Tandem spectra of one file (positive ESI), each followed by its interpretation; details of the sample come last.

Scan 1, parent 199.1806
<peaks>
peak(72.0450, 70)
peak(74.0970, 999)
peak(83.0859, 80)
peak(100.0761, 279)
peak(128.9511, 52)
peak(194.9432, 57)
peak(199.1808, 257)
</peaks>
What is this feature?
Likely formula C11H22N2O ([M+H]+, ion C11H23N2O+). Likely class: Organic carbonic acids and derivatives. (p = 0.95). RT 1.4 min.
Chance of each structure for C11H22N2O [M+H]+: 3-cyclohexyl-1,1-diethylurea, CCN(CC)C(=O)NC1CCCCC1, p=20%; not listed, p=80%

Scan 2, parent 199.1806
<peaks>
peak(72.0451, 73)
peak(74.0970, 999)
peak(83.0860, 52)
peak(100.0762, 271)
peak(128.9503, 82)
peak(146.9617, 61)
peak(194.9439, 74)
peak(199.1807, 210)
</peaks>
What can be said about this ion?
Likely formula C11H22N2O ([M+H]+, ion C11H23N2O+). Likely class: Organic carbonic acids and derivatives. (p = 0.97). RT 2.1 min.
Chance of each structure for C11H22N2O [M+H]+: 3-cyclohexyl-1,1-diethylurea, CCN(CC)C(=O)NC1CCCCC1, p=45%; not listed, p=55%

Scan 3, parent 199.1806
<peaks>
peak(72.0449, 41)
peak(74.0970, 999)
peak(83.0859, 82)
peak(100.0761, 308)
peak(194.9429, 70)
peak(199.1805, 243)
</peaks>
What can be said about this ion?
Likely formula C11H22N2O ([M+H]+, ion C11H23N2O+). Likely class: Organic carbonic acids and derivatives. (p = 0.95). RT 2.0 min.
Chance of each structure for C11H22N2O [M+H]+: 3-cyclohexyl-1,1-diethylurea, CCN(CC)C(=O)NC1CCCCC1, p=20%; not listed, p=80%

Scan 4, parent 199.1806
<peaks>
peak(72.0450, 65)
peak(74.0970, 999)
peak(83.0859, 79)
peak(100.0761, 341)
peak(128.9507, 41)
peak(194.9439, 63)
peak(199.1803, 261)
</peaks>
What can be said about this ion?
Likely formula C11H22N2O ([M+H]+, ion C11H23N2O+). Likely class: Organic carbonic acids and derivatives. (p = 0.95). RT 1.7 min.
Chance of each structure for C11H22N2O [M+H]+: 3-cyclohexyl-1,1-diethylurea, CCN(CC)C(=O)NC1CCCCC1, p=20%; not listed, p=80%

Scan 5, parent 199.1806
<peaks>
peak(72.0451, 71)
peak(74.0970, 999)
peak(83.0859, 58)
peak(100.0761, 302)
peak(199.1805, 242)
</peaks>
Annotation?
Likely formula C11H22N2O ([M+H]+, ion C11H23N2O+). (p = 0.96). RT 0.9 min.
Chance of each structure for C11H22N2O [M+H]+: 3-cyclohexyl-1,1-diethylurea, CCN(CC)C(=O)NC1CCCCC1, p=20%; not listed, p=80%

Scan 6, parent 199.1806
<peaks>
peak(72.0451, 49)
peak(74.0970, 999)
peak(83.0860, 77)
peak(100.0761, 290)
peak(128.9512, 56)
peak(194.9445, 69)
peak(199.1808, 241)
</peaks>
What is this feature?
Likely formula C11H22N2O ([M+H]+, ion C11H23N2O+). Likely class: Organic carbonic acids and derivatives. (p = 0.95). RT 1.6 min.
Chance of each structure for C11H22N2O [M+H]+: 3-cyclohexyl-1,1-diethylurea, CCN(CC)C(=O)NC1CCCCC1, p=20%; not listed, p=80%

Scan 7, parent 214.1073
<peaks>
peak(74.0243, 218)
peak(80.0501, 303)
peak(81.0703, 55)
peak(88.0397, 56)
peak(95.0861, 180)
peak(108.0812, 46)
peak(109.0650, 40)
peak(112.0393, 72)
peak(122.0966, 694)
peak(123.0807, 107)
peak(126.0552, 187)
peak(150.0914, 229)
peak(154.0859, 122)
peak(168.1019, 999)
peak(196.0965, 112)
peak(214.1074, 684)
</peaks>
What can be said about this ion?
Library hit: kainic acid; C10H15NO4; [M+H]+; C=C(C)C1CNC(C(=O)O)C1CC(=O)O. RT 1.0 min.

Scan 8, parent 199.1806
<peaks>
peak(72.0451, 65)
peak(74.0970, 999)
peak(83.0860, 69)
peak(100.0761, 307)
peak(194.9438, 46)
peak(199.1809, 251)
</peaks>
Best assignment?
Likely formula C11H22N2O ([M+H]+, ion C11H23N2O+). Likely class: Organic carbonic acids and derivatives. (p = 0.95). RT 1.1 min.
Chance of each structure for C11H22N2O [M+H]+: 3-cyclohexyl-1,1-diethylurea, CCN(CC)C(=O)NC1CCCCC1, p=20%; not listed, p=80%

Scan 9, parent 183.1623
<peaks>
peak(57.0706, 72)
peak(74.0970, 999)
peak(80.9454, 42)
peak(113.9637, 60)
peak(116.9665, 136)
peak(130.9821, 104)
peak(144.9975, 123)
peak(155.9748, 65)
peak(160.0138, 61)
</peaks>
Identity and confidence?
Unassigned. RT 0.9 min.

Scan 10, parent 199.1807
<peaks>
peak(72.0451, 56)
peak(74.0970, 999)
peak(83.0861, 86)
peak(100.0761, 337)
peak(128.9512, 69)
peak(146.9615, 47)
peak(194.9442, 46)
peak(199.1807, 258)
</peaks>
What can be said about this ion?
Likely formula C11H22N2O ([M+H]+, ion C11H23N2O+). Likely class: Organic carbonic acids and derivatives. (p = 0.95). RT 1.8 min.
Chance of each structure for C11H22N2O [M+H]+: 3-cyclohexyl-1,1-diethylurea, CCN(CC)C(=O)NC1CCCCC1, p=20%; not listed, p=80%

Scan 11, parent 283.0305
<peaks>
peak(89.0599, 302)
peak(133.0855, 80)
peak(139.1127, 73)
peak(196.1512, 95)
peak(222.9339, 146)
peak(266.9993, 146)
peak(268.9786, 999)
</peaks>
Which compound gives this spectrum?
Not annotated. RT 2.3 min.

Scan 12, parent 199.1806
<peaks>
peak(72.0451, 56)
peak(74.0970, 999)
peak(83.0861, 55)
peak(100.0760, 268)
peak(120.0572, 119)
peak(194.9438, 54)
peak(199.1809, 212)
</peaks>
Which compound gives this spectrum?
Likely formula C11H22N2O ([M+H]+, ion C11H23N2O+). Likely class: Organic carbonic acids and derivatives. (p = 0.94). RT 1.3 min.
Chance of each structure for C11H22N2O [M+H]+: 3-cyclohexyl-1,1-diethylurea, CCN(CC)C(=O)NC1CCCCC1, p=20%; not listed, p=80%

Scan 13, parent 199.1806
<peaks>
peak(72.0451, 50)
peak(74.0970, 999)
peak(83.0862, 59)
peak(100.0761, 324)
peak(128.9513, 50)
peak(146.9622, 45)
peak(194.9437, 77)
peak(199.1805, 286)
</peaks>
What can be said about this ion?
Likely formula C11H22N2O ([M+H]+, ion C11H23N2O+). Likely class: Organic carbonic acids and derivatives. (p = 0.97). RT 1.9 min.
Chance of each structure for C11H22N2O [M+H]+: 3-cyclohexyl-1,1-diethylurea, CCN(CC)C(=O)NC1CCCCC1, p=45%; not listed, p=55%

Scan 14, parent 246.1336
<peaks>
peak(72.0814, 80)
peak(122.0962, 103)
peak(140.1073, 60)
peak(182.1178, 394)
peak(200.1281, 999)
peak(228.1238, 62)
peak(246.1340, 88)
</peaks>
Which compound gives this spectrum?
Likely formula C11H19NO5 ([M+H]+, ion C11H20NO5+). Likely class: Carboxylic acids and derivatives. (p = 0.94). RT 0.9 min.

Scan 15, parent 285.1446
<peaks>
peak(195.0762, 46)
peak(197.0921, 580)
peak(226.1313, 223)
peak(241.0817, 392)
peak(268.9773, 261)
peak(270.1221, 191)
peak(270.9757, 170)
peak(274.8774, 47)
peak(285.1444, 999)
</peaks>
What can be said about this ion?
Palythene, CC=CNC1=C(OC)C(=NCC(=O)O)CC(O)(CO)C1; C13H20N2O5, [M+H]+. No standard was run. Likely class: Carboxylic acids and derivatives. (p = 0.94). RT 1.1 min.
Chance of each structure for C13H20N2O5 [M+H]+: Palythene, CC=CNC1=C(OC)C(=NCC(=O)O)CC(O)(CO)C1, p=94%; not listed, p=6%

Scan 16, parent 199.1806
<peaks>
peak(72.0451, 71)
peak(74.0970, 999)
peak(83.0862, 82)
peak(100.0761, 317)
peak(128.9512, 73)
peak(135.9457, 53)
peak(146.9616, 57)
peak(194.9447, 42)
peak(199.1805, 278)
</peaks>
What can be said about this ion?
Likely formula C11H22N2O ([M+H]+, ion C11H23N2O+). Likely class: Organic carbonic acids and derivatives. (p = 0.97). RT 2.2 min.
Chance of each structure for C11H22N2O [M+H]+: 3-cyclohexyl-1,1-diethylurea, CCN(CC)C(=O)NC1CCCCC1, p=45%; not listed, p=55%

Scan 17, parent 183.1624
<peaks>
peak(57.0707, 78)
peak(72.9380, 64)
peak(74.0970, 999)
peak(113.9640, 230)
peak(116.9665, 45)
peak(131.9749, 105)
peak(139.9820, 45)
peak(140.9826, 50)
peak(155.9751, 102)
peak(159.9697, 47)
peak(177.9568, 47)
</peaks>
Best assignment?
Not annotated. RT 2.0 min.

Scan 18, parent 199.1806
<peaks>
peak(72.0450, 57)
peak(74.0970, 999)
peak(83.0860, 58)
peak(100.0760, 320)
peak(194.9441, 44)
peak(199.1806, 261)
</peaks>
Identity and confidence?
Likely formula C11H22N2O ([M+H]+, ion C11H23N2O+). Likely class: Organic carbonic acids and derivatives. (p = 0.95). RT 1.0 min.
Chance of each structure for C11H22N2O [M+H]+: 3-cyclohexyl-1,1-diethylurea, CCN(CC)C(=O)NC1CCCCC1, p=20%; not listed, p=80%

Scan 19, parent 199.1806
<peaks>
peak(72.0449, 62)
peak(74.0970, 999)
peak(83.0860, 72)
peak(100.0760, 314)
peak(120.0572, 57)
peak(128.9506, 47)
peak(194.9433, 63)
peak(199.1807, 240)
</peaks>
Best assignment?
Likely formula C11H22N2O ([M+H]+, ion C11H23N2O+). Likely class: Organic carbonic acids and derivatives. (p = 0.95). RT 1.3 min.
Chance of each structure for C11H22N2O [M+H]+: 3-cyclohexyl-1,1-diethylurea, CCN(CC)C(=O)NC1CCCCC1, p=20%; not listed, p=80%

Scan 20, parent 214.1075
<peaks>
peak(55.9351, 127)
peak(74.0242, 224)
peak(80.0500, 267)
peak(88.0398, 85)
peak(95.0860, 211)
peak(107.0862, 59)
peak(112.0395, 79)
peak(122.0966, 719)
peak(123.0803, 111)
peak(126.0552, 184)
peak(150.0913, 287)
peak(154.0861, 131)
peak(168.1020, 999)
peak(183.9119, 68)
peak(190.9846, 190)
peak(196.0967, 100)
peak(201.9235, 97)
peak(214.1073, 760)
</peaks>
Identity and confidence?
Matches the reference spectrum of kainic acid. Formula C10H15NO4, ion [M+H]+, structure C=C(C)C1CNC(C(=O)O)C1CC(=O)O. RT 1.4 min.

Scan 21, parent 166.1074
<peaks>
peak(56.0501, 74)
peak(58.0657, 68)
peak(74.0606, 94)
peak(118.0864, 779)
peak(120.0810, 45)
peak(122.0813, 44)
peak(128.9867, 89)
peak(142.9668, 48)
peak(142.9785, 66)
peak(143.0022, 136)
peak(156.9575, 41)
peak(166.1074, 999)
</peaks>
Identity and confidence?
Composition C6H16NO4+; not identified further. (p = 1.00). RT 0.9 min.
Chance of each structure for C6H15NO4 [M+H]+: 2-hydroxy-N,N-bis(2-hydroxyethyl)ethanamine oxide, [O-][N+](CCO)(CCO)CCO, p=45%; not listed, p=55%

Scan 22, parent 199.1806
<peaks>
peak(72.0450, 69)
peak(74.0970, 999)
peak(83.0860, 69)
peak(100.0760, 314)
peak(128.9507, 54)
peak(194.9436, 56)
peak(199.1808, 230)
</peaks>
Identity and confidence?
Likely formula C11H22N2O ([M+H]+, ion C11H23N2O+). Likely class: Organic carbonic acids and derivatives. (p = 0.96). RT 1.5 min.
Chance of each structure for C11H22N2O [M+H]+: 3-cyclohexyl-1,1-diethylurea, CCN(CC)C(=O)NC1CCCCC1, p=20%; not listed, p=80%

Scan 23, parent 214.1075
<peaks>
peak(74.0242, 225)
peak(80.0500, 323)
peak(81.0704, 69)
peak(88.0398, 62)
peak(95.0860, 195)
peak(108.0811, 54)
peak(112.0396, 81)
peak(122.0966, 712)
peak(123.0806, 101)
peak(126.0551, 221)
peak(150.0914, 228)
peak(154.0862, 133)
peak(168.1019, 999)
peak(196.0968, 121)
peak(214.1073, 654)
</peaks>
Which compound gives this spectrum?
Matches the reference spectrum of kainic acid. Formula C10H15NO4, ion [M+H]+, structure C=C(C)C1CNC(C(=O)O)C1CC(=O)O. A positional isomer or stereoisomer could give the same spectrum. Belongs to Organic acids and derivatives > Carboxylic acids and derivatives. RT 1.1 min.

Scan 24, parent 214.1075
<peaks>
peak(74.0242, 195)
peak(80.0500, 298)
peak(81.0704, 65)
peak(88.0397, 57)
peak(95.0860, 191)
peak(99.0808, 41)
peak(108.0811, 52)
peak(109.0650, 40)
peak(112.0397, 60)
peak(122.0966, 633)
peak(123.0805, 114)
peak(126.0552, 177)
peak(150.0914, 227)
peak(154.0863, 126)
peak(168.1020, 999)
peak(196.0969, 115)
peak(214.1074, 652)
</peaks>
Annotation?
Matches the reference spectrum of kainic acid. Formula C10H15NO4, ion [M+H]+, structure C(C(=O)O)C1C(C(=C)C)CNC1C(=O)O. Regioisomers cannot be ruled out by MS2. Belongs to Organic acids and derivatives / Carboxylic acids and derivatives. RT 1.0 min.

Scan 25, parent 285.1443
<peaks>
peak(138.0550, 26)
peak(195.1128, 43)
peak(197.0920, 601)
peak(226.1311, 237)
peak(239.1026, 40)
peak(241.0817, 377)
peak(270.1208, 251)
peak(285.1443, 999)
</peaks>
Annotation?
Palythene, CC=CNC1=C(OC)C(=NCC(=O)O)CC(O)(CO)C1; C13H20N2O5, [M+H]+. No standard was run. Likely class: Carboxylic acids and derivatives. (p = 0.98). RT 1.0 min.
Chance of each structure for C13H20N2O5 [M+H]+: Palythene, CC=CNC1=C(OC)C(=NCC(=O)O)CC(O)(CO)C1, p=98%; not listed, p=2%

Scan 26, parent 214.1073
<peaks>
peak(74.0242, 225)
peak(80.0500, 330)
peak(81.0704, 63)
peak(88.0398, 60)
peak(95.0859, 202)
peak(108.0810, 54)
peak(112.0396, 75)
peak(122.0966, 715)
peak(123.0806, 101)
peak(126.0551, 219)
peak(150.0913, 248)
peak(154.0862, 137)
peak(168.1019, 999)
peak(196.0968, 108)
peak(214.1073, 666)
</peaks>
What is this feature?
Neutral formula C10H15NO4 ([M+H]+); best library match kainic acid, SMILES C=C(C)C1CNC(C(=O)O)C1CC(=O)O. RT 1.3 min.

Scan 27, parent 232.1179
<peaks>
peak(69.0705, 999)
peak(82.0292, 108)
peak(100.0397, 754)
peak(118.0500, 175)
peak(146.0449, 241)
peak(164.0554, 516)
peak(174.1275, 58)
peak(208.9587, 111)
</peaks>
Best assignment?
Likely formula C10H17NO5 ([M+H]+, ion C10H18NO5+). (p = 0.98). RT 0.9 min.
Chance of each structure for C10H17NO5 [M+H]+: 3-hydroxy-2-(3-methylbut-2-enylamino)pentanedioic acid, CC(C)=CCNC(C(=O)O)C(O)CC(=O)O, p=38%; not listed, p=62%

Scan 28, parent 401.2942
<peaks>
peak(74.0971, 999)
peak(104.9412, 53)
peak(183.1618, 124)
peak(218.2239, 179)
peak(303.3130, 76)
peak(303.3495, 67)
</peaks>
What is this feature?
Unassigned. RT 1.1 min.

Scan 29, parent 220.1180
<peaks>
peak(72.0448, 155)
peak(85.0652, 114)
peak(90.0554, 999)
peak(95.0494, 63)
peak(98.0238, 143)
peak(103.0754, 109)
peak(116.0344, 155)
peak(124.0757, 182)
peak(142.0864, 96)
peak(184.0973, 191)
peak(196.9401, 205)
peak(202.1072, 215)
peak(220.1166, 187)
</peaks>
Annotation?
[M+H]+ of pantothenic acid (C9H17NO5); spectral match. CC(C)(CO)C(O)C(=O)NCCC(=O)O A positional isomer or stereoisomer could give the same spectrum. Belongs to Organic oxygen compounds / Organooxygen compounds. RT 1.3 min.

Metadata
Sample origin: Palmaria palmata
Mass spectrometer: Q Exactive HF
Preparation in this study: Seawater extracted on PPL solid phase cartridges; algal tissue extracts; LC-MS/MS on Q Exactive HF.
Setting: kelp forest site 2
Material: algal tissue extract
Project: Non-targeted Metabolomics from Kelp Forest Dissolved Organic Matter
